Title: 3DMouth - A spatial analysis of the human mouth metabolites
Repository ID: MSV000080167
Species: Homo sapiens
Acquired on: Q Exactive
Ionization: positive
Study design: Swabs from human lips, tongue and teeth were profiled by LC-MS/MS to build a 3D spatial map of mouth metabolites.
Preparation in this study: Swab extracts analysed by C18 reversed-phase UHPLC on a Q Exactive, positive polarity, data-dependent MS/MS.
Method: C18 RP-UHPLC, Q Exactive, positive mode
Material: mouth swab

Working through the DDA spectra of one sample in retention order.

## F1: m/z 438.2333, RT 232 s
83.050	71	C5H7O+
111.044	254	C6H7O2+
114.092	46
115.076	105	C6H11O2+
129.055	144	C6H9O3+
143.070	113	C7H11O3+
149.071	39
155.070	753
156.074	78
158.117	49	C8H16NO2+
161.081	156	C7H13O4+
173.081	363	C8H13O4+
187.096	999	C9H15O4+
188.100	139
217.107	485	C10H17O5+
218.110	62
249.133	61	C11H21O6+
261.133	95	C12H21O6+
359.168	38
389.180	118	C18H29O9+
403.196	259	C19H31O9+
404.199	62
Result: C19H36NO10+; most likely C19H32O10 as [M+NH4]+. No structure assigned. Class: Carboxylic acids and derivatives.

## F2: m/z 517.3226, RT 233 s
87.045	108	C4H7O2+
89.060	951	C4H9O2+
90.063	41
100.076	36
103.076	999	C5H11O2+
104.079	54
111.044	24
114.092	58
117.091	39
123.092	102
131.070	29
133.086	523	C6H13O3+
134.089	41
147.101	246	C7H15O3+
148.105	20
149.071	29
155.070	38
158.117	69
173.081	23
177.112	99	C8H17O4+
297.134	22
445.199	19
Result: Composition C23H49O12+; not identified further. Class: Organooxygen compounds.

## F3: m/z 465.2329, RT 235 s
83.050	121	C5H7O+
89.060	49	C4H9O2+
101.060	48	C5H9O2+
103.076	48	C5H11O2+
111.044	737	C6H7O2+
112.048	53
115.075	263	C6H11O2+
129.055	166	C6H9O3+
143.070	331	C7H11O3+
155.070	999
156.073	105
161.081	207	C7H13O4+
173.081	453	C8H13O4+
187.096	781	C9H15O4+
188.100	91
199.096	59	C10H15O4+
217.107	677	C10H17O5+
218.110	88
249.133	75	C11H21O6+
261.133	130	C12H21O6+
403.196	55	C19H31O9+
433.206	78	C20H33O10+
Result: C21H37O11+; most likely C21H36O11 as [M+H]+. No structure assigned. Class: Carboxylic acids and derivatives.

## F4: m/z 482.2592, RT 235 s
83.050	85	C5H7O+
111.044	637	C6H7O2+
112.048	52
115.075	216	C6H11O2+
129.055	134	C6H9O3+
143.070	393	C7H11O3+
155.070	930
156.073	92
161.081	278	C7H13O4+
173.081	496	C8H13O4+
174.084	49
187.096	977	C9H15O4+
188.100	114
199.096	70	C10H15O4+
217.107	999	C10H17O5+
218.110	120
249.133	273	C11H21O6+
252.093	93
261.133	231	C12H21O6+
403.195	99	C19H31O9+
433.206	153	C20H33O10+
434.210	42
Result: C21H40NO11+; most likely C21H36O11 as [M+NH4]+. No structure assigned.

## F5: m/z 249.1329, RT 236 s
83.050	169	C5H7O+
97.065	112	C6H9O+
101.060	43	C5H9O2+
111.044	999	C6H7O2+
112.048	73
115.076	777	C6H11O2+
116.079	68
123.092	61
129.055	581	C6H9O3+
143.070	444	C7H11O3+
155.070	453
156.073	48
161.081	551	C7H13O4+
162.084	45
173.081	361	C8H13O4+
175.050	81
187.096	455	C9H15O4+
188.100	51
193.061	111
199.096	48	C10H15O4+
217.107	457	C10H17O5+
218.110	64
Result: C11H21O6+; most likely C11H20O6 as [M+H]+. No structure assigned.
Candidates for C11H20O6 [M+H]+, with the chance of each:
6-O-[2-(2-hydroxyethoxy)ethyl] 1-O-methyl hexanedioate, COC(=O)CCCCC(=O)OCCOCCO (in silico), p=0.13
O=C(O)CCCCCC(=O)OCCOCCO (in silico), p=0.04
none of these, p=0.83

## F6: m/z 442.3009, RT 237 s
83.086	64	C6H11+
85.065	32
87.045	81	C4H7O2+
89.060	167	C4H9O2+
103.076	999	C5H11O2+
104.079	54
117.091	82	C6H13O2+
129.091	45	C7H13O2+
131.107	34
132.055	37
133.086	74	C6H13O3+
135.101	27
147.101	271	C7H15O3+
149.071	32
167.082	29
193.061	177
211.071	68
219.076	36
251.102	117
327.155	75
409.233	47
442.300	103	C20H44NO9+ (precursor)
Result: C20H44NO9+; most likely C20H40O9 as [M+NH4]+. No structure assigned.
Candidates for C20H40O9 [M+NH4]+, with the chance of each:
C=CCOCCOCCOCCOCCOCCOCCOCCOCCOC, p=0.45
none of these, p=0.55

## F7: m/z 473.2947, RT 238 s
83.086	39
87.045	58	C4H7O2+
89.060	578	C4H9O2+
90.064	28
103.076	999	C5H11O2+
104.079	89
107.071	17	C4H11O3+
117.091	29	C6H13O2+
133.086	355	C6H13O3+
134.089	37
147.101	283	C7H15O3+
148.105	35
149.071	27
155.070	24
165.112	33
177.112	99	C8H17O4+
191.128	22	C9H19O4+
193.061	34
219.076	17
251.103	18
297.190	184	C13H29O7+
298.194	61
Result: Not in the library, but it fragments like undecaethylene glycol (OCCOCCOCCOCCOCCOCCOCCOCCOCCOCCOCCO) offset by -30.0106 = -CH2O. Likely C21H44O11, observed as [M+H]+. The scaffold is a hypothesis.

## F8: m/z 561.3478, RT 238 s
87.045	125	C4H7O2+
89.060	999	C4H9O2+
90.063	46
103.076	993	C5H11O2+
104.079	70
107.071	32
117.091	50	C6H13O2+
123.092	82
131.070	34	C6H11O3+
133.086	570	C6H13O3+
134.089	40
147.101	264	C7H15O3+
148.105	22
149.071	33
167.118	19
175.097	20	C8H15O4+
177.112	120	C8H17O4+
178.115	13
219.076	56
281.112	18
447.346	13
489.226	14
Result: Level 3: related to the [M+H]+ ion of HO-PEG13-OH, OCCOCCOCCOCCOCCOCCOCCOCCOCCOCCOCCOCCOCCO, with -CH2O (-30.0106 Da). Formula C25H52O13, [M+H]+. The link is tentative.

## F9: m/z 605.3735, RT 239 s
87.045	148	C4H7O2+
89.060	988	C4H9O2+
90.063	44
103.076	999	C5H11O2+
104.079	65
107.071	33
117.091	55	C6H13O2+
123.092	31
131.070	45	C6H11O3+
133.086	596	C6H13O3+
134.089	41
147.101	299	C7H15O3+
148.105	23
149.071	16
158.117	10
167.118	20
175.097	18
177.112	119	C8H17O4+
178.115	12
257.050	25
447.347	21
Result: Composition C27H57O14+; not identified further. Class: Organooxygen compounds.

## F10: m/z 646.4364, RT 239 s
89.060	324	C4H9O2+
103.076	999	C5H11O2+
107.071	176	C4H11O3+
111.044	212	C6H7O2+
147.101	323	C7H15O3+
149.071	620
150.075	141
155.070	615
156.074	160
173.081	306	C8H13O4+
193.097	336
194.101	117
213.105	117
217.107	516	C10H17O5+
218.110	163
219.076	578
220.080	205
259.112	184	C19H15O+
260.111	120	C11H18NO6+
365.171	183
366.173	218
646.436	737	C30H64NO13+ (precursor)
Result: Composition C30H64NO13+; not identified further.

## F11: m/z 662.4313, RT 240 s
85.065	12
87.045	99	C4H7O2+
89.060	234	C4H9O2+
90.064	10
103.076	999	C5H11O2+
104.079	58
113.060	27
115.075	14
117.091	93	C6H13O2+
129.091	25
131.070	13
131.107	11
133.086	114	C6H13O3+
147.101	257	C7H15O3+
148.105	23
149.071	13
161.117	18
167.123	11
173.117	11
177.112	28
662.431	121	C30H64NO14+ (precursor)
Result: C30H64NO14+; most likely C30H60O14 as [M+NH4]+. No structure assigned. Class: Organooxygen compounds.
Candidates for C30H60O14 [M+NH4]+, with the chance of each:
C=CCOCCOCCOCCOCCOCCOCCOCCOCCOCCOCCOCCOCCOCCOC, p=0.30
COCCOCCOCCOCCOCCOCCOCCOCCOCCOCCOCCOCCOC1CCCCO1, p=0.11
COCCOCCOCCOCCOCCOCCOCCOCCOCCOCCOCCOCCC(=O)OC(C)(C)C, p=0.05
C=COCCCOCCOCCOCCOCCOCCOCCOCCOCCOCCOCCOCCOCCOC, p=0.04
none of these, p=0.50

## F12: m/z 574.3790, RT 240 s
85.066	21
87.045	78	C4H7O2+
89.061	178	C4H9O2+
103.076	999	C5H11O2+
104.080	45
117.091	85	C6H13O2+
118.087	23
129.093	31
131.108	18
133.088	105	C6H13O3+
141.113	35
147.101	283	C7H15O3+
148.107	18
149.073	32
155.072	31
177.115	30
193.064	33
207.113	75
251.102	42
284.040	20
302.044	58
574.380	118	C26H56NO12+ (precursor)
Result: C26H56NO12+; most likely C26H52O12 as [M+NH4]+. No structure assigned. Class: Organooxygen compounds.
Candidates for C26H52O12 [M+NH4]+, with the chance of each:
C=CCOCCOCCOCCOCCOCCOCCOCCOCCOCCOCCOCCOC, p=0.50
COCCOCCOCCOCCOCCOCCOCCOCCOCCOCCOC1CCCCO1, p=0.06
COCCOCCOCCOCCOCCOCCOCCOCCOCCOCCC(=O)OC(C)(C)C, p=0.05
none of these, p=0.39

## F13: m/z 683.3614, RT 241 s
89.061	6	C4H9O2+
111.044	11	C6H7O2+
114.093	19
123.093	12
129.057	6	C6H9O3+
149.071	23
155.070	34
158.117	27
173.081	13	C8H13O4+
193.100	9
215.122	8	C13H20K+
217.110	10
219.079	7
233.132	9
255.137	5
376.081	12
433.214	6
437.184	14
683.360	999	C30H60KO14+ (precursor)
Result: C30H60KO14+; most likely C30H60O14 as [M+K]+. No structure assigned. This ion alone may not settle the call.

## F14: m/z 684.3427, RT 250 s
83.050	45	C5H7O+
101.060	31
111.044	211	C6H7O2+
114.091	74
129.055	54	C6H9O3+
155.070	999
156.073	93
158.117	121	C8H16NO2+
173.081	558	C8H13O4+
174.084	55
199.096	45	C10H15O4+
217.107	599	C10H17O5+
218.110	70
261.133	104	C12H21O6+
345.154	36
389.180	121	C18H29O9+
390.184	31
433.206	368	C20H33O10+
434.209	95
605.280	28
649.306	121	C30H49O15+
650.309	50
Result: C30H54NO16+; most likely C30H50O16 as [M+NH4]+. No structure assigned. Class: Carboxylic acids and derivatives.

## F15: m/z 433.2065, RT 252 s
83.050	79	C5H7O+
83.086	15
89.024	12
101.060	25
111.044	183	C6H7O2+
112.048	11
113.060	26
127.075	54	C7H11O2+
129.055	30
137.059	13
155.070	999
156.073	99
173.081	211	C8H13O4+
174.084	21
199.096	21
217.107	147	C10H17O5+
218.110	18
261.133	21
345.153	18
389.180	68	C18H29O9+
390.183	18
433.206	309	C20H33O10+ (precursor)
Result: Composition C20H33O10+; not identified further. Class: Carboxylic acids and derivatives. Possibly formed in the source.

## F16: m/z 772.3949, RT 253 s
83.050	45	C5H7O+
89.060	18
101.060	22
111.044	166	C6H7O2+
127.075	31
129.055	40
155.070	999
156.073	89
173.081	332	C8H13O4+
174.084	28
199.096	37
217.107	458	C10H17O5+
218.110	55
261.133	136	C12H21O6+
262.136	20
345.153	21
389.180	68
433.206	290	C20H33O10+
434.210	77
477.232	42	C22H37O11+
649.305	116
650.309	51
Result: C34H62NO18+; most likely C34H58O18 as [M+NH4]+. No structure assigned.

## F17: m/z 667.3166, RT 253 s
83.050	54	C5H7O+
101.060	30
103.076	30
111.044	180	C6H7O2+
127.075	35
129.055	69	C6H9O3+
155.070	999
156.073	87
173.081	529	C8H13O4+
174.084	46
199.096	40	C10H15O4+
200.237	33
217.107	562	C10H17O5+
218.110	71
261.133	93	C12H21O6+
345.154	31
389.180	120	C18H29O9+
433.206	302	C20H33O10+
434.209	71
605.280	34
649.306	87	C30H49O15+
650.309	42
Result: C30H51O16+; most likely C30H50O16 as [M+H]+. No structure assigned. Class: Carboxylic acids and derivatives.

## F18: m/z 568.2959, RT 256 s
83.050	38
89.060	27
111.044	121	C6H7O2+
127.075	28
129.055	44	C6H9O3+
155.070	999
156.073	95
173.081	323	C8H13O4+
174.084	37
199.096	32
217.107	313	C10H17O5+
218.110	48
261.133	180	C12H21O6+
262.136	32
342.115	25
345.154	32
389.180	142	C18H29O9+
390.183	35
433.206	226	C20H33O10+
434.210	62
477.232	402	C22H37O11+
478.236	121
Result: C25H46NO13+; most likely C25H42O13 as [M+NH4]+. No structure assigned.

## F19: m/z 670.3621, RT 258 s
83.050	57	C5H7O+
89.060	203	C4H9O2+
111.044	145	C6H7O2+
127.075	40	C7H11O2+
129.055	62	C6H9O3+
133.086	102	C6H13O3+
137.060	76	C8H9O2+
155.070	999
156.074	95
173.081	417	C8H13O4+
174.087	40
199.096	51	C10H15O4+
217.107	309	C10H17O5+
218.110	41
261.133	140	C12H21O6+
389.180	142	C18H29O9+
433.206	118	C20H33O10+
477.233	113	C22H37O11+
521.259	71	C24H41O12+
565.285	39
653.337	174	C30H53O15+
654.341	77
Result: C30H56NO15+; most likely C30H52O15 as [M+NH4]+. No structure assigned. Class: Carboxylic acids and derivatives.

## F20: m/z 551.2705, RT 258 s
83.050	72	C5H7O+
89.060	45	C4H9O2+
99.044	26
101.061	32
103.076	27
111.044	152	C6H7O2+
127.075	50	C7H11O2+
129.055	65	C6H9O3+
155.070	999
156.073	109
173.081	284	C8H13O4+
174.087	29
199.096	26
217.107	226	C10H17O5+
218.110	35
261.133	119	C12H21O6+
345.153	25
389.180	94	C18H29O9+
433.207	107	C20H33O10+
434.210	33
477.232	127	C22H37O11+
478.237	40
Result: Composition C25H43O13+; not identified further. This ion alone may not settle the call.

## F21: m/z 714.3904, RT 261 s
83.051	50	C5H7O+
89.061	234	C4H9O2+
111.046	150	C6H7O2+
129.057	66	C6H9O3+
133.088	115	C6H13O3+
137.062	77	C8H9O2+
155.073	999
156.076	96
173.083	424
199.100	62
217.111	337
218.114	41
261.138	143
305.159	41	C14H25O7+
389.180	142
433.206	114	C20H33O10+
477.232	108	C22H37O11+
521.258	71	C24H41O12+
565.286	39
697.363	131	C32H57O16+
698.367	55
714.390	56	C32H60NO16+ (precursor)
Result: Composition C32H60NO16+; not identified further.

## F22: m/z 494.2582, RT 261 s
89.061	115	C4H9O2+
103.077	104	C5H11O2+
111.046	183	C6H7O2+
114.092	131
129.055	79	C6H9O3+
133.088	55	C6H13O3+
149.073	64
155.070	999
156.073	92
157.086	64	C8H13O3+
173.081	333	C8H13O4+
193.097	57
201.112	76	C10H17O4+
206.090	92
217.107	354	C10H17O5+
219.076	60
261.133	89	C12H21O6+
389.180	125	C18H29O9+
433.206	315	C20H33O10+
434.210	89
477.232	411	C22H37O11+
478.236	134
Result: C22H40NO11+; most likely C22H36O11 as [M+NH4]+. No structure assigned. Class: Carboxylic acids and derivatives.

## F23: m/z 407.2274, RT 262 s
83.050	28
85.065	58	C5H9O+
89.060	27
101.060	22
111.044	115	C6H7O2+
127.075	12
129.055	48	C6H9O3+
129.091	999	C7H13O2+
130.094	86
149.071	14
155.070	333
156.073	39
173.081	225	C8H13O4+
174.084	26
191.128	28
199.096	27
217.107	299	C10H17O5+
218.110	44
261.133	63	C12H21O6+
345.190	22
389.180	28
390.183	23
Result: C19H35O9+; most likely C19H34O9 as [M+H]+. No structure assigned. Class: Fatty Acyls.

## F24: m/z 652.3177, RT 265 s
83.050	117	C5H7O+
101.060	114	C5H9O2+
111.044	618	C6H7O2+
129.055	273	C6H9O3+
147.065	75	C6H11O4+
155.070	999
156.073	97
173.081	819	C8H13O4+
174.084	77
185.081	360	C9H13O4+
199.096	58	C10H15O4+
217.107	626	C10H17O5+
218.110	70
229.107	179	C11H17O5+
389.180	79	C18H29O9+
401.180	537	C19H29O9+
402.183	137
433.206	104	C20H33O10+
617.279	337	C29H45O14+
618.283	125
635.290	172	C29H47O15+
636.293	71
Result: C29H50NO15+; most likely C29H46O15 as [M+NH4]+. No structure assigned.

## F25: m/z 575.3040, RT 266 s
83.086	56	C6H11+
89.060	50
103.076	116	C5H11O2+
117.091	53	C6H13O2+
123.092	261	C7H11N2+
149.071	724	C8H9N2O+
150.075	63
155.070	48
158.117	64	C8H16NO2+
167.081	999	C8H11N2O2+
168.085	86
207.113	190	C11H15N2O2+
233.092	135	C12H13N2O3+
283.165	149
297.134	47
315.145	54
341.124	93
355.176	71
359.134	212	C17H19N4O5+
399.166	164	C20H23N4O5+
400.169	46
441.212	44	C23H29N4O5+
Result: C29H43N4O8+; most likely C29H42N4O8 as [M+H]+. No structure assigned.
